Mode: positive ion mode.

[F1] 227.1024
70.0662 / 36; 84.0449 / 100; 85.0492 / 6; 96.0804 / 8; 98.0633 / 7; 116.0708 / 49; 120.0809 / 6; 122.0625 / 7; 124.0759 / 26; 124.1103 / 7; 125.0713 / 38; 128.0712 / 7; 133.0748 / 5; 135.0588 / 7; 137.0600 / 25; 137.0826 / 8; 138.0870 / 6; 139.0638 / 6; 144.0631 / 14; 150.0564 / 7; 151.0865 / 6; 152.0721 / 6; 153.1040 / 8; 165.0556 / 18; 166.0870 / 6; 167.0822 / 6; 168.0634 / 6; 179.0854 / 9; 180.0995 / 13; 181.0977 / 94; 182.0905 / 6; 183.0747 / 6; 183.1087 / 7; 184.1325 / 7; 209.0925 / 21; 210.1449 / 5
C10H15N2O4+; most likely C10H14N2O4 as [M+H]+. No structure assigned. Likely class: Carboxylic acids and derivatives. (p = 0.94). It comes off at 0.5 min.
Fragment ions: 84.0449 C4H6NO+ | 96.0804 C6H10N+ | 116.0708 C5H10NO2+ | 120.0809 C8H10N+ | 124.0759 C7H10NO+ | 125.0713 C6H9N2O+ | 128.0712 C6H10NO2+ (C4H5NO2 lost) | 137.0600 C8H9O2+ (C2H6N2O2 lost) | 151.0865 C8H11N2O+ (C2H4O3 lost) | 166.0870 C9H12NO2+ (CH3NO2 lost) | 167.0822 C8H11N2O2+ (C2H4O2 lost) | 181.0977 C9H13N2O2+ (CH2O2 lost) | 209.0925 C10H13N2O3+ (H2O lost)

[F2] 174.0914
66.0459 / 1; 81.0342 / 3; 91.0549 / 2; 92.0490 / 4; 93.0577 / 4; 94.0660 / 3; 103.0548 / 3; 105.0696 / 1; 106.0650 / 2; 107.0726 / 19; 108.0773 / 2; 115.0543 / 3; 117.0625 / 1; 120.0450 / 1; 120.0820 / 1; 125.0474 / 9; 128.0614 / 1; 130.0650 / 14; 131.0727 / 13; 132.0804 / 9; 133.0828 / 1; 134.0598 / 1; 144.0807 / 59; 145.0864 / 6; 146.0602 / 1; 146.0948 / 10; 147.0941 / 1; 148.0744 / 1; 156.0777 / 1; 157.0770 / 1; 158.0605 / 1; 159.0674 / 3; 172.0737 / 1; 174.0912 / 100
Ion formula C11H12NO+; adduct and structure open. (p = 0.99). It comes off at 0.6 min.
Fragment ions: 81.0342 C5H5O+ (C6H7N lost) | 92.0490 C6H6N+ (C5H6O lost) | 94.0660 C6H8N+ (C5H4O lost) | 103.0548 C8H7+ (C3H5NO lost) | 107.0726 C7H9N+• | 115.0543 C9H7+ (C2H5NO lost) | 130.0650 C9H8N+ (C2H4O lost) | 131.0727 C9H9N+• | 132.0804 C9H10N+ (C2H2O lost) | 144.0807 C10H10N+ (CH2O lost) | 174.0912 precursor

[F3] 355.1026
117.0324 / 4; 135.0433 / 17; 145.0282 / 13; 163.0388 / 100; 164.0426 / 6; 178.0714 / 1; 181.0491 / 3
Neutral formula C16H18O9 ([M+H]+); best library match Chlorogenic Acid, SMILES O=C(C=Cc1ccc(O)c(O)c1)OC1CC(O)(C(=O)O)CC(O)C1O. The spectrum does not separate it from Cryptochlorogenic acid (O=C(C=Cc1ccc(O)c(O)c1)OC1C(O)CC(O)(C(=O)O)CC1O). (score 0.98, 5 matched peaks). It comes off at 0.7 min.
Fragment ions: 117.0324 C8H5O+ | 135.0433 C8H7O2+ | 145.0282 C9H5O2+ | 163.0388 C9H7O3+

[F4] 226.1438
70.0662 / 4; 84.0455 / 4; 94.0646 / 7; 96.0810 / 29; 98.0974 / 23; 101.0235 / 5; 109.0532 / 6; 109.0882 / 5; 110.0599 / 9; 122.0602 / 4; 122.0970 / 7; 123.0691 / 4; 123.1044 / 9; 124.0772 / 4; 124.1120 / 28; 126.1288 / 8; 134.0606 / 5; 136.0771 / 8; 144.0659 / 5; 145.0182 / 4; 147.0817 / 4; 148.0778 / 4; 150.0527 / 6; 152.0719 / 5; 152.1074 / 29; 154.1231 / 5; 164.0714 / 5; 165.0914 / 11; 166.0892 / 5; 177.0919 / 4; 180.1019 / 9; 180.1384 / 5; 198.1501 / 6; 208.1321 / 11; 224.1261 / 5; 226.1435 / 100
Ion formula C12H20NO3+; adduct and structure open. (p = 0.97). It comes off at 0.5 min.
Fragment ions: 94.0646 C6H8N+ | 96.0810 C6H10N+ | 101.0235 C4H5O3+ | 110.0599 C6H8NO+ | 122.0602 C7H8NO+ | 122.0970 C8H12N+ | 124.1120 C8H14N+ | 144.0659 C6H10NO3+ (C6H10 lost) | 152.1074 C9H14NO+ (C3H6O2 lost) | 154.1231 C9H16NO+ (C3H4O2 lost) | 164.0714 C9H10NO2+ (C3H10O lost) | 165.0914 C10H13O2+ (C2H7NO lost) | 180.1019 C10H14NO2+ (C2H6O lost) | 180.1384 C11H18NO+ (CH2O2 lost) | 208.1321 C12H18NO2+ (H2O lost) | 226.1435 precursor

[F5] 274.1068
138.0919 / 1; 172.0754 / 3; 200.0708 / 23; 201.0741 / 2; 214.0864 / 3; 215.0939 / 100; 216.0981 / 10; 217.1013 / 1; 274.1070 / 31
C15H16NO4+; most likely C15H15NO4 as [M+H]+. No structure assigned. (p = 0.75). It comes off at 0.3 min.
Fragment ions: 200.0708 C12H10NO2+ (C3H6O2 lost) | 215.0939 C13H13NO2+• | 274.1070 precursor

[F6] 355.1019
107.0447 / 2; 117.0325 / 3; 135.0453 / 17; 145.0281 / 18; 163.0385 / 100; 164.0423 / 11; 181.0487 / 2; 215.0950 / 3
[M+H]+, C16H18O9, O=C(C=Cc1ccc(O)c(O)c1)OC1CC(O)(C(=O)O)CC(O)C1O, Chlorogenic Acid [level 2] The spectrum does not separate it from Cryptochlorogenic acid (O=C(C=Cc1ccc(O)c(O)c1)OC1C(O)CC(O)(C(=O)O)CC1O). Compound class: Organic oxygen compounds > Organooxygen compounds. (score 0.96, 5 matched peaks). It comes off at 1.8 min.
Fragment ions: 117.0325 C8H5O+ | 145.0281 C9H5O2+ | 163.0385 C9H7O3+

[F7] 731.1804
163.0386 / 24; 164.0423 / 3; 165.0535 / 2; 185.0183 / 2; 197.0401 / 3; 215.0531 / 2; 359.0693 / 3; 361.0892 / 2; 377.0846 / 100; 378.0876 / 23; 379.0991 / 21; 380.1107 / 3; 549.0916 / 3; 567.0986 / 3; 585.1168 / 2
Ion formula C32H36NaO18+; adduct and structure open. Likely class: Organooxygen compounds. (p = 1.00). It comes off at 1.5 min.
Fragment ions: 163.0386 C9H7O3+ | 377.0846 C16H18NaO9+ | 379.0991 C16H20NaO9+

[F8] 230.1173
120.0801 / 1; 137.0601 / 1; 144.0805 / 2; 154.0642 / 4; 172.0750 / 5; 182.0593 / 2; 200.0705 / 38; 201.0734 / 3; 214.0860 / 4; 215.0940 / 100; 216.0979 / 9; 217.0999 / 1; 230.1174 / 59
C14H16NO2+; most likely C14H15NO2 as [M+H]+. No structure assigned. (p = 0.98). It comes off at 0.6 min.
Fragment ions: 172.0750 C11H10NO+ (C3H6O lost) | 200.0705 C12H10NO2+ (C2H6 lost) | 214.0860 C13H12NO2+ (CH4 lost) | 215.0940 C13H13NO2+• | 230.1174 precursor

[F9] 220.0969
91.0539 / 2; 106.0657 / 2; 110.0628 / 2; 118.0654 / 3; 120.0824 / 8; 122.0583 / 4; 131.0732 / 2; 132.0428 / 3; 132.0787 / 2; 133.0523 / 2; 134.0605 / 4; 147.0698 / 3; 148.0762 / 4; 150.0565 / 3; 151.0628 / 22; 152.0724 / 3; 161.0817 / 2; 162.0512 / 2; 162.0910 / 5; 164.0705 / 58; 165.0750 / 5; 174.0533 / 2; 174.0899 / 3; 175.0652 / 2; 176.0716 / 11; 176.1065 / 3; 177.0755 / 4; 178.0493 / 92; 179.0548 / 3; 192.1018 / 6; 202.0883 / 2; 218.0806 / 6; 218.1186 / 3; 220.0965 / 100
Ion formula C12H14NO3+; adduct and structure open. (p = 1.00). It comes off at 1.0 min.
Fragment ions: 148.0762 C9H10NO+ (C3H4O2 lost) | 151.0628 C8H9NO2+• | 162.0910 C10H12NO+ (C2H2O2 lost) | 164.0705 C9H10NO2+ (C3H4O lost) | 178.0493 C9H8NO3+ (C3H6 lost) | 192.1018 C11H14NO2+ (CO lost) | 220.0965 precursor

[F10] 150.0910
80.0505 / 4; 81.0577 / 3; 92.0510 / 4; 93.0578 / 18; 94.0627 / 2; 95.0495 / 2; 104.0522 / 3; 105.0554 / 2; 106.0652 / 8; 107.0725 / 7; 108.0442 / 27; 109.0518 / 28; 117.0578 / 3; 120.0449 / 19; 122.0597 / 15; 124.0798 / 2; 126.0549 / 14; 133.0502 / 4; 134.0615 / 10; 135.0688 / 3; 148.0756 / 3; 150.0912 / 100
Ion formula C9H12NO+; adduct and structure open. (p = 0.99). It comes off at 0.4 min.
Fragment ions: 93.0578 C6H7N+• | 95.0495 C6H7O+ (C3H5N lost) | 106.0652 C7H8N+ (C2H4O lost) | 107.0725 C7H9N+• | 108.0442 C6H6NO+ (C3H6 lost) | 109.0518 C6H7NO+• | 117.0578 C8H7N+• | 120.0449 C7H6NO+ (C2H6 lost) | 122.0597 C7H8NO+ (C2H4 lost) | 150.0912 precursor

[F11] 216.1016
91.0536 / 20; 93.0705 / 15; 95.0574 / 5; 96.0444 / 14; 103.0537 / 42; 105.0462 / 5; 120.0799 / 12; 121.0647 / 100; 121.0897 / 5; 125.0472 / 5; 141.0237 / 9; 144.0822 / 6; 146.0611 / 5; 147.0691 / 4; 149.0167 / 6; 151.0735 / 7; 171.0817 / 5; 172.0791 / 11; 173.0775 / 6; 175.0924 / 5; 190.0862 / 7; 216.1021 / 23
Ion formula C13H14NO2+; adduct and structure open. (p = 1.00). It comes off at 0.7 min.
Fragment ions: 91.0536 C7H7+ | 93.0705 C7H9+ | 96.0444 C5H6NO+ | 103.0537 C8H7+ | 120.0799 C8H10N+ (C5H4O2 lost) | 121.0647 C8H9O+ (C5H5NO lost) | 190.0862 C11H12NO2+ (C2H2 lost) | 216.1021 precursor

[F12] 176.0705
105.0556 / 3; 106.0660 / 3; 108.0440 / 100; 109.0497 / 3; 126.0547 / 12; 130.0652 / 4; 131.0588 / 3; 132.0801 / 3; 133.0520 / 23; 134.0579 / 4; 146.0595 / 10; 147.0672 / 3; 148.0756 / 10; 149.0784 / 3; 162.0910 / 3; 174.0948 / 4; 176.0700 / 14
Ion formula C10H10NO2+; adduct and structure open. (p = 1.00). It comes off at 1.1 min.
Fragment ions: 108.0440 C6H6NO+ (C4H4O lost) | 126.0547 C6H8NO2+ (C4H2 lost) | 130.0652 C9H8N+ (CH2O2 lost) | 133.0520 C8H7NO+• | 146.0595 C9H8NO+ (CH2O lost) | 148.0756 C9H10NO+ (CO lost) | 176.0700 precursor

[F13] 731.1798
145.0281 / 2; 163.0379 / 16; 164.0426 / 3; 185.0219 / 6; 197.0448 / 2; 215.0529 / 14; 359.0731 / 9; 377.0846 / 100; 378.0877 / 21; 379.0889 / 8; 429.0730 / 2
Ion formula C32H36NaO18+; adduct and structure open. (p = 1.00). It comes off at 0.9 min.
Fragment ions: 163.0379 C9H7O3+ | 215.0529 C7H12NaO6+ | 359.0731 C16H16NaO8+ | 377.0846 C16H18NaO9+

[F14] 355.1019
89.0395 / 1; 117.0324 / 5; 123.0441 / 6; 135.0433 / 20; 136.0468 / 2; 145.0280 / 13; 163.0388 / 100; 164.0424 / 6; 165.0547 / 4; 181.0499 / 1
[M+H]+ of Chlorogenic Acid (C16H18O9); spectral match. O=C(C=Cc1ccc(O)c(O)c1)OC1CC(O)(C(=O)O)CC(O)C1O The isomer Cryptochlorogenic acid (O=C(C=Cc1ccc(O)c(O)c1)OC1C(O)CC(O)(C(=O)O)CC1O) fits about as well. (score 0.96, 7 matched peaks). It comes off at 1.5 min.
Fragment ions: 89.0395 C7H5+ | 117.0324 C8H5O+ | 135.0433 C8H7O2+ | 145.0280 C9H5O2+ | 163.0388 C9H7O3+

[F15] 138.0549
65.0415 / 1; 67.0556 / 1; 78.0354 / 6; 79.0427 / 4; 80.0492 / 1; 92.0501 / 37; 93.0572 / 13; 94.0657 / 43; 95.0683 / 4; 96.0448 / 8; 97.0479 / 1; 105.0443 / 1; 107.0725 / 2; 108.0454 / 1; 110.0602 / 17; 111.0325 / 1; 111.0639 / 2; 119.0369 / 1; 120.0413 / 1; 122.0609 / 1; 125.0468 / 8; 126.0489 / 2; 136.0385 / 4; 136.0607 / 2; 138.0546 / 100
Ion formula C7H8NO2+; adduct and structure open. Likely class: Pyridines and derivatives. (p = 1.00). It comes off at 0.2 min.
Fragment ions: 92.0501 C6H6N+ (CH2O2 lost) | 93.0572 C6H7N+• | 94.0657 C6H8N+ (CO2 lost) | 96.0448 C5H6NO+ (C2H2O lost) | 110.0602 C6H8NO+ (CO lost) | 125.0468 C6H7NO2+• | 138.0546 precursor

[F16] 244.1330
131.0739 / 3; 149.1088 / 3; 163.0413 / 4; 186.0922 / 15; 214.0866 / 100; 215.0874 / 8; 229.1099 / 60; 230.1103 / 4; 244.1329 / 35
C15H18NO2+; most likely C15H17NO2 as [M+H]+. No structure assigned. (p = 0.90). It comes off at 1.6 min.
Candidates for C15H17NO2 [M+H]+, with the chance of each: 5,8-dimethoxy-1,2,3,4-tetrahydroacridine, COc1ccc(OC)c2nc3c(cc12)CCCC3 13% | none of these 87%
Fragment ions: 214.0866 C13H12NO2+ (C2H6 lost) | 229.1099 C14H15NO2+• | 244.1329 precursor

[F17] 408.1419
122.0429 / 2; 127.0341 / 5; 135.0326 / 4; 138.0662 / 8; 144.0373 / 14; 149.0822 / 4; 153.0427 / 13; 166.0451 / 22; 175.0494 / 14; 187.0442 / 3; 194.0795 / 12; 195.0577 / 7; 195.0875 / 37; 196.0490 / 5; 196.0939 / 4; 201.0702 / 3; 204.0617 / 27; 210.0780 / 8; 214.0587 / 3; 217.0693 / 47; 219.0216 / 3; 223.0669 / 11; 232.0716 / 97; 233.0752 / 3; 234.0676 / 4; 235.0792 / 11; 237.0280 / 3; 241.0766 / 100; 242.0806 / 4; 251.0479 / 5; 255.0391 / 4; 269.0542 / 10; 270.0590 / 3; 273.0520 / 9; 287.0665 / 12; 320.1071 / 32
Not annotated. It comes off at 2.0 min.

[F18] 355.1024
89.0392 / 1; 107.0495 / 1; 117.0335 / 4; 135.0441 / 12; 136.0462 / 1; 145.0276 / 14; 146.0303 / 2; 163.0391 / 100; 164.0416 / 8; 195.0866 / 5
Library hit: Chlorogenic Acid; C16H18O9; [M+H]+; C1C(O)C(O)C(OC(=O)C=Cc2ccc(O)c(O)c2)CC1(O)C(=O)O. Could also be Cryptochlorogenic acid (O=C(C=Cc1ccc(O)c(O)c1)OC1C(O)CC(O)(C(=O)O)CC1O). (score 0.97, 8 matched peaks). It comes off at 2.1 min.
Fragment ions: 117.0335 C8H5O+ | 135.0441 C8H7O2+ | 145.0276 C9H5O2+ | 163.0391 C9H7O3+

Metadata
Source given for the study: food metagenome
Instrument: maXis
Extract: ethanol
Method: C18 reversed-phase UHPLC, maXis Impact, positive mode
Material: coffee
Data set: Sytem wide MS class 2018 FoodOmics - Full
Tags: GFOP, MS course project, food, beverage, tomato, tea
